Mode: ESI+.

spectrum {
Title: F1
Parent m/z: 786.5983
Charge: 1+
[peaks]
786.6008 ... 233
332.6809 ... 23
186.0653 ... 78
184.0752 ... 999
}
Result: phosphatidylcholine; PC 36:2; C44H84NO8P; [M+H]+. It comes off at 4.8 min. Energy setting: 20.

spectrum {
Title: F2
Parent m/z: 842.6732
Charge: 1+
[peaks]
682.6108 ... 55 C45H80NO3+
681.6246 ... 292
680.6146 ... 999 C42H82NO5+
664.6345 ... 47 C46H82NO+
663.6168 ... 349
662.6154 ... 384 C42H80NO4+
662.5860 ... 366
657.5850 ... 43
644.5931 ... 98 C42H78NO3+
644.4463 ... 38
626.5848 ... 28
454.3793 ... 47
411.3307 ... 31
378.0080 ... 36
280.2618 ... 193 C18H34NO+
263.2485 ... 85
262.2560 ... 86
245.2216 ... 30
137.1344 ... 69
125.1361 ... 40
110.1003 ... 36
105.0779 ... 34
}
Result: C48H92NO10+; most likely C48H91NO10 as [M+H]+. No structure assigned. It comes off at 4.9 min. Energy setting: 20.

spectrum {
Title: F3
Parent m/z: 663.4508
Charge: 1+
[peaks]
663.4600 ... 166 C42H64O4P+ precursor
609.3987 ... 38
608.4221 ... 33
608.3906 ... 106
607.3845 ... 255
553.3432 ... 24
552.3306 ... 239
551.3297 ... 510 C34H48O4P+
497.2854 ... 35
496.2700 ... 286
495.2691 ... 999 C30H40O4P+
440.2112 ... 135
439.2191 ... 143
439.1965 ... 282
384.1482 ... 59
383.1409 ... 247 C22H24O4P+
328.1016 ... 24
328.0761 ... 37
327.0878 ... 32
327.0730 ... 30
}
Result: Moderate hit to Tris(2,4-di-tert-butylphenyl)phosphate, CC(C)(C)c1ccc(OP(=O)(Oc2ccc(C(C)(C)C)cc2C(C)(C)C)Oc2ccc(C(C)(C)C)cc2C(C)(C)C)c(C(C)(C)C)c1; C42H63O4P as [M+H]+. The formula is firmer than the structure. It comes off at 5.1 min. Energy setting: 20.

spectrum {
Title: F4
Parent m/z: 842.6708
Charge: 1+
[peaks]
682.6562 ... 28
682.6193 ... 60
681.6163 ... 573 C46H81O3+
680.6175 ... 999 C42H82NO5+
664.6170 ... 69
663.6078 ... 538 C46H79O2+
662.6077 ... 939 C42H80NO4+
646.6216 ... 35
644.5831 ... 251 C38H78NO6+
616.5902 ... 29
434.3947 ... 31
424.3920 ... 56 C30H50N+
378.3819 ... 41
316.2885 ... 34
298.2782 ... 67
298.2660 ... 245
281.2683 ... 53
280.2655 ... 147 C18H34NO+
263.2518 ... 54
262.2567 ... 204
245.2327 ... 47
109.1022 ... 28
}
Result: Composition C48H92NO10+; not identified further. It comes off at 4.8 min. Energy setting: 20.

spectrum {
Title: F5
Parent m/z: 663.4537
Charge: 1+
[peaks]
663.4477 ... 186 C42H64O4P+ precursor
609.4013 ... 32 C38H58O4P+
608.3947 ... 217
607.3920 ... 342 C38H56O4P+
552.3328 ... 206
551.3470 ... 101
551.3228 ... 228
497.2690 ... 30
496.4435 ... 22
496.2747 ... 281
496.2549 ... 84
495.2637 ... 999 C30H40O4P+
440.2216 ... 41
440.1964 ... 81
439.2169 ... 240
439.1959 ... 198
385.1422 ... 35
384.1440 ... 98
383.1676 ... 24
383.1371 ... 254 C22H24O4P+
328.0960 ... 27
327.0817 ... 41
}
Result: Formula C42H63O4P, ion [M+H]+. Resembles Tris(2,4-di-tert-butylphenyl)phosphate (CC(C)(C)c1ccc(OP(=O)(Oc2ccc(C(C)(C)C)cc2C(C)(C)C)Oc2ccc(C(C)(C)C)cc2C(C)(C)C)c(C(C)(C)C)c1) but not peak for peak; possibly an isomer. It comes off at 5.0 min. Energy setting: 20.

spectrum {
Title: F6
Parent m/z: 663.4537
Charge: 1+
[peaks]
663.4600 ... 301 C42H64O4P+ precursor
648.6083 ... 53
609.4009 ... 37 C38H58O4P+
608.4014 ... 164
608.3688 ... 70
607.4001 ... 162
607.3766 ... 260
560.6393 ... 97
552.3397 ... 254
552.2959 ... 49
551.3301 ... 363 C34H48O4P+
497.2706 ... 114
496.2713 ... 344
495.2705 ... 999 C30H40O4P+
440.2296 ... 31
440.1990 ... 263
439.2006 ... 473 C26H32O4P+
384.1521 ... 71
384.1392 ... 33
383.1450 ... 192 C22H24O4P+
383.1244 ... 64
327.0783 ... 214
}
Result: Level 3: C42H63O4P | [M+H]+ | Tris(2,4-di-tert-butylphenyl)phosphate or isomer | CC(C)(C)c1ccc(OP(=O)(Oc2ccc(C(C)(C)C)cc2C(C)(C)C)Oc2ccc(C(C)(C)C)cc2C(C)(C)C)c(C(C)(C)C)c1. It comes off at 5.0 min. Energy setting: 20.

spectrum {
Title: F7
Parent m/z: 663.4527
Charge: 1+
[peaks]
609.3844 ... 131
608.4113 ... 48
608.3840 ... 136
608.3539 ... 34
607.3953 ... 491 C38H56O4P+
553.3315 ... 46
552.3346 ... 189
551.3255 ... 503 C34H48O4P+
551.2701 ... 57
496.3080 ... 45
496.2625 ... 229
495.2683 ... 999 C30H40O4P+
440.2173 ... 79
440.1945 ... 28
439.2084 ... 395
384.1531 ... 58
384.1326 ... 35
383.1545 ... 64
383.1393 ... 187 C22H24O4P+
328.0851 ... 53
327.0842 ... 103
327.0646 ... 55
}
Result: Formula C42H63O4P, ion [M+H]+. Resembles Tris(2,4-di-tert-butylphenyl)phosphate (C(C)(C)(C)c1ccc(OP(=O)(Oc2ccc(C(C)(C)C)cc2C(C)(C)C)Oc2ccc(C(C)(C)C)cc2C(C)(C)C)c(C(C)(C)C)c1) but not peak for peak; possibly an isomer. It comes off at 5.1 min. Energy setting: 20.

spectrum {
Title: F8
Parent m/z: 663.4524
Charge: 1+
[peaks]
663.4457 ... 323
608.4167 ... 55
608.3892 ... 188
607.3868 ... 506 C38H56O4P+
552.3427 ... 164
552.3223 ... 73
551.3336 ... 584 C34H48O4P+
497.2674 ... 36
497.2446 ... 82
496.2732 ... 326
495.2678 ... 999 C30H40O4P+
495.2174 ... 57
441.2158 ... 35
440.2324 ... 34
440.2119 ... 148
440.1906 ... 55
439.2031 ... 443 C26H32O4P+
384.1484 ... 66
383.1530 ... 93
383.1389 ... 278 C22H24O4P+
327.0784 ... 88
307.1045 ... 47
}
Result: Neutral formula C42H63O4P ([M+H]+); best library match Tris(2,4-di-tert-butylphenyl)phosphate, SMILES CC(C)(C)c1ccc(OP(=O)(Oc2ccc(C(C)(C)C)cc2C(C)(C)C)Oc2ccc(C(C)(C)C)cc2C(C)(C)C)c(C(C)(C)C)c1. It comes off at 5.0 min. Energy setting: 20.

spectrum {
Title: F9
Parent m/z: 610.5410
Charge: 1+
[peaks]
576.5052 ... 277 C36H66NO4+
576.4501 ... 57
575.5114 ... 622
575.4769 ... 144
338.2746 ... 182
337.2713 ... 987 C21H37O3+
314.2886 ... 76
314.2711 ... 165 C18H36NO3+
313.2769 ... 999
313.2597 ... 211
263.2433 ... 54
245.2328 ... 101
239.2466 ... 38
187.1844 ... 30
149.1308 ... 28
147.1251 ... 30
135.1148 ... 29
133.1007 ... 35
125.1017 ... 46
123.1175 ... 68 C9H15+
121.0947 ... 42
109.0999 ... 131 C8H13+
}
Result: Composition C37H72NO5+; not identified further. It comes off at 5.1 min. Energy setting: 20.

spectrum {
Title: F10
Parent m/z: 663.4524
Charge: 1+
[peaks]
663.4450 ... 333
609.3970 ... 36
608.3979 ... 170
607.3884 ... 603 C38H56O4P+
553.3474 ... 23
553.3240 ... 34
552.3556 ... 55
552.3287 ... 181
551.3267 ... 545 C34H48O4P+
497.2793 ... 26
496.2715 ... 382
495.4295 ... 36
495.2649 ... 999 C30H40O4P+
441.2131 ... 27
440.3370 ... 24
440.2011 ... 189
439.2039 ... 689 C26H32O4P+
384.1635 ... 32
384.1482 ... 104
383.1384 ... 399 C22H24O4P+
328.0799 ... 29
327.0778 ... 92
}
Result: Neutral formula C42H63O4P ([M+H]+); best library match Tris(2,4-di-tert-butylphenyl)phosphate, SMILES CC(C)(C)c1ccc(OP(=O)(Oc2ccc(C(C)(C)C)cc2C(C)(C)C)Oc2ccc(C(C)(C)C)cc2C(C)(C)C)c(C(C)(C)C)c1. It comes off at 5.0 min. Energy setting: 20.

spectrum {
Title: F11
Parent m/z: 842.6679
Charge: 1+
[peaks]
682.6600 ... 36
682.6216 ... 38
681.6219 ... 923 C46H81O3+
680.6216 ... 824 C42H82NO5+
680.5995 ... 482 C45H78NO3+
680.5213 ... 39
664.6134 ... 171
663.6090 ... 356 C46H79O2+
662.5994 ... 999
645.6194 ... 70 C43H81O3+
645.5878 ... 115 C42H77O4+
644.6115 ... 177
644.5825 ... 72 C38H78NO6+
626.5961 ... 37
424.3970 ... 61 C30H50N+
299.2757 ... 52 C22H35+
281.2704 ... 76
280.2639 ... 283 C18H34NO+
280.1712 ... 36
263.2460 ... 38
262.2608 ... 137
262.2469 ... 117
}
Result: Composition C48H92NO10+; not identified further. It comes off at 4.8 min. Energy setting: 20.

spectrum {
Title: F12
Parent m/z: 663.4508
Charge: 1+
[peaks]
663.4445 ... 268
608.3978 ... 226
608.3613 ... 44
607.3865 ... 521 C38H56O4P+
553.3364 ... 33
552.3680 ... 40
552.3400 ... 123
552.3185 ... 284
551.3279 ... 631 C34H48O4P+
497.8908 ... 38
497.2744 ... 120
496.2758 ... 548
496.2485 ... 330
495.2646 ... 999 C30H40O4P+
440.2133 ... 156
439.2029 ... 612 C26H32O4P+
384.1421 ... 63
383.1395 ... 400 C22H24O4P+
328.0865 ... 25
327.0873 ... 224
327.0743 ... 125
251.0458 ... 38
}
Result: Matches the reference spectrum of Tris(2,4-di-tert-butylphenyl)phosphate. Formula C42H63O4P, ion [M+H]+, structure CC(C)(C)c1cc(C(C)(C)C)ccc1OP(=O)(Oc1ccc(C(C)(C)C)cc1C(C)(C)C)Oc1ccc(C(C)(C)C)cc1C(C)(C)C. It comes off at 5.1 min. Energy setting: 20.

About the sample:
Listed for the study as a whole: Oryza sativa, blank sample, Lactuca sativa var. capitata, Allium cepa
Mass spectrometer: Waters Xevo G2 Q-Tof
Sample metadata: organism: Arctium lappa; tissue: root
Data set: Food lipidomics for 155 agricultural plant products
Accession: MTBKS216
